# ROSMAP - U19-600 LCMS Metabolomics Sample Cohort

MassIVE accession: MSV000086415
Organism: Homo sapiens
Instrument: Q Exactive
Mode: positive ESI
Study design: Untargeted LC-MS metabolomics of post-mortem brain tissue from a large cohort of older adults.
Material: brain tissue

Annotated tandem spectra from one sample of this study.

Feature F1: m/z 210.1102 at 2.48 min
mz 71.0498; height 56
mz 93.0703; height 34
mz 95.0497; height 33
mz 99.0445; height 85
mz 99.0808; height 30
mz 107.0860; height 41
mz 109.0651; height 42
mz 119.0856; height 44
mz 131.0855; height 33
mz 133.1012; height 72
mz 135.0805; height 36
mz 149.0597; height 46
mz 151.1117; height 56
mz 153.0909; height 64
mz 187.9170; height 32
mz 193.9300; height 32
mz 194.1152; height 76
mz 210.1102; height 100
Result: The ion is C9H17NNaO3+. This ion alone may not settle the call.
Fragment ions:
71.0498 C4H7O+
93.0703 C7H9+
95.0497 C6H7O+
99.0445 C5H7O2+
99.0808 C6H11O+
107.0860 C8H11+
109.0651 C7H9O+
119.0856 C9H11+ (loss of H6NNaO3)
135.0805 C9H11O+ (loss of H6NNaO2)
153.0909 C9H13O2+ (loss of H4NNaO)
210.1102 C9H17NNaO3+ (precursor)

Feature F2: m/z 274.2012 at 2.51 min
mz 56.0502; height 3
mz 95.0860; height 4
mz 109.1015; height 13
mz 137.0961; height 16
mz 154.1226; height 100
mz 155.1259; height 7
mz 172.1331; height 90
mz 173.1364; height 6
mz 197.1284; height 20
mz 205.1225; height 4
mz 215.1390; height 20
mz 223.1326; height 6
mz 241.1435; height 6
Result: The ion is C14H28NO4+.
Fragment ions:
109.1015 C8H13+
137.0961 C9H13O+
154.1226 C9H16NO+
172.1331 C9H18NO2+

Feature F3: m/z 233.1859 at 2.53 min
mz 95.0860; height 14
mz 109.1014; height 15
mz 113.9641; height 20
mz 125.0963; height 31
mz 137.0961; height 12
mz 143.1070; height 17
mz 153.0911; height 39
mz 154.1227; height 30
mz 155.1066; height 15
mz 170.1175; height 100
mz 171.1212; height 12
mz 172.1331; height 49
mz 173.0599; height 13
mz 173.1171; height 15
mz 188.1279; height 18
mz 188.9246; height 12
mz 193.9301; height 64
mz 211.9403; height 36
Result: The ion is C11H25N2O3+. This ion alone may not settle the call.
Fragment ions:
95.0860 C7H11+
109.1014 C8H13+
125.0963 C8H13O+
137.0961 C9H13O+ (loss of C2H12N2O2)
143.1070 C8H15O2+ (loss of C3H10N2O)
154.1227 C9H16NO+ (loss of C2H9NO2)
155.1066 C9H15O2+ (loss of C2H10N2O)
170.1175 C9H16NO2+ (loss of C2H9NO)
172.1331 C9H18NO2+ (loss of C2H7NO)
173.1171 C9H17O3+ (loss of C2H8N2)
188.1279 C9H18NO3+ (loss of C2H7N)

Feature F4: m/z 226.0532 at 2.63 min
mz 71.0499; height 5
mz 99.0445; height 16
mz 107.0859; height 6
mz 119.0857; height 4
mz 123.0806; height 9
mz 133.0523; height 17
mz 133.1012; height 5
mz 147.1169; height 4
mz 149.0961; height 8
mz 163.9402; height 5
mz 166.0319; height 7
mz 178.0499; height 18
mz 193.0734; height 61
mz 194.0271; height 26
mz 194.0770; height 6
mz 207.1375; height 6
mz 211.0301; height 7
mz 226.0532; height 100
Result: Level 4: C10H11NO3S | [M+H]+.
Fragment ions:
71.0499 C4H7O+
99.0445 C5H7O2+
107.0859 C8H11+
119.0857 C9H11+
123.0806 C8H11O+
133.0523 C8H7NO+•
166.0319 C8H8NOS+ (loss of C2H4O2)
178.0499 C9H8NO3+ (loss of CH4S)
193.0734 C10H11NO3+•
194.0271 C9H8NO2S+ (loss of CH4O)
211.0301 C9H9NO3S+•
226.0532 C10H12NO3S+ (precursor)

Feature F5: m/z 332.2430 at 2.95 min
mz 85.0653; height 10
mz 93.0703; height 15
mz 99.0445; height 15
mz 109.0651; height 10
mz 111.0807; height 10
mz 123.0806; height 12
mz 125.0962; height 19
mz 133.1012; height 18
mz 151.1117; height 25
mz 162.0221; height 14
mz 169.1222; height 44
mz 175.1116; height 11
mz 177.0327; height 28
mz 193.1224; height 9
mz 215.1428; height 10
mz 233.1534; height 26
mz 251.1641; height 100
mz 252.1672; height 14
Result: Ion C17H34NO5+, likely [M+NH4]+ of C17H30O5; structure open.
Fragment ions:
85.0653 C5H9O+
93.0703 C7H9+
99.0445 C5H7O2+
109.0651 C7H9O+
111.0807 C7H11O+
123.0806 C8H11O+
125.0962 C8H13O+
133.1012 C10H13+
151.1117 C10H15O+
169.1222 C10H17O2+
175.1116 C12H15O+
215.1428 C15H19O+
233.1534 C15H21O2+ (loss of C2H13NO3)
251.1641 C15H23O3+ (loss of C2H11NO2)

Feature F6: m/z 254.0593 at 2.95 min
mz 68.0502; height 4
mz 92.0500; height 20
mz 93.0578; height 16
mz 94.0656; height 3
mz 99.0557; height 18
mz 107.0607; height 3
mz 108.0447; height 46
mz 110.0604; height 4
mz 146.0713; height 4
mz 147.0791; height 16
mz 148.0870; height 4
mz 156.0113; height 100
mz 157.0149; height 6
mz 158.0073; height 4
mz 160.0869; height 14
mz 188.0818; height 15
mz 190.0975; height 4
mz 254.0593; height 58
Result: The ion is C10H12N3O3S+.
Fragment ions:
92.0500 C6H6N+
93.0578 C6H7N+•
99.0557 C4H7N2O+
108.0447 C6H6NO+
147.0791 C8H9N3+•
148.0870 C8H10N3+
156.0113 C6H6NO2S+ (loss of C4H6N2O)
160.0869 C9H10N3+ (loss of CH2O3S)
188.0818 C10H10N3O+ (loss of H2O2S)
254.0593 C10H12N3O3S+ (precursor)

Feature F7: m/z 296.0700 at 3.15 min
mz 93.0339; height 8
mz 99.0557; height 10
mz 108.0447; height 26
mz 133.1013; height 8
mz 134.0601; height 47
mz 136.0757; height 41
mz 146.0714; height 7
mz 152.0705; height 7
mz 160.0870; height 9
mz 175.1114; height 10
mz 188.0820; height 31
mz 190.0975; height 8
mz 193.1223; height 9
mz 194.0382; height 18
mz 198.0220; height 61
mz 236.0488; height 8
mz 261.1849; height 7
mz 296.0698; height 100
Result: Level 3: C12H13N3O4S | [M+H]+ | Acetyl-sulfamethoxazole or isomer | CC(=O)Nc1ccc(S(=O)(=O)Nc2cc(C)on2)cc1.
Fragment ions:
93.0339 C6H5O+
99.0557 C4H7N2O+
108.0447 C6H6NO+
134.0601 C8H8NO+
136.0757 C8H10NO+
146.0714 C8H8N3+
152.0705 C8H10NO2+
160.0870 C9H10N3+
188.0820 C10H10N3O+
190.0975 C10H12N3O+
194.0382 C8H8N3OS+
198.0220 C8H8NO3S+ (loss of C4H6N2O)
236.0488 C10H10N3O2S+ (loss of C2H4O2)
296.0698 C12H14N3O4S+ (precursor)

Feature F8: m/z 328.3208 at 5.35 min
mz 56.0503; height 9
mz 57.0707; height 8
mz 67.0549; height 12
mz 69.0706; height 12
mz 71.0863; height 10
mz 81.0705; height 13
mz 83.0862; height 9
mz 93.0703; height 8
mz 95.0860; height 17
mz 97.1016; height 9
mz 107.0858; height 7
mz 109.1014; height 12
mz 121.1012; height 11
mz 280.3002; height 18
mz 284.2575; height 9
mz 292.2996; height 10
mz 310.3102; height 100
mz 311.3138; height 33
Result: Ion C20H42NO2+, likely [M+H]+ of C20H41NO2; structure open.
Fragment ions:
56.0503 C3H6N+
57.0707 C4H9+
67.0549 C5H7+
69.0706 C5H9+
71.0863 C5H11+
81.0705 C6H9+
83.0862 C6H11+
93.0703 C7H9+
95.0860 C7H11+
97.1016 C7H13+
107.0858 C8H11+
109.1014 C8H13+
121.1012 C9H13+
280.3002 C19H38N+ (loss of CH4O2)
310.3102 C20H40NO+ (loss of H2O)
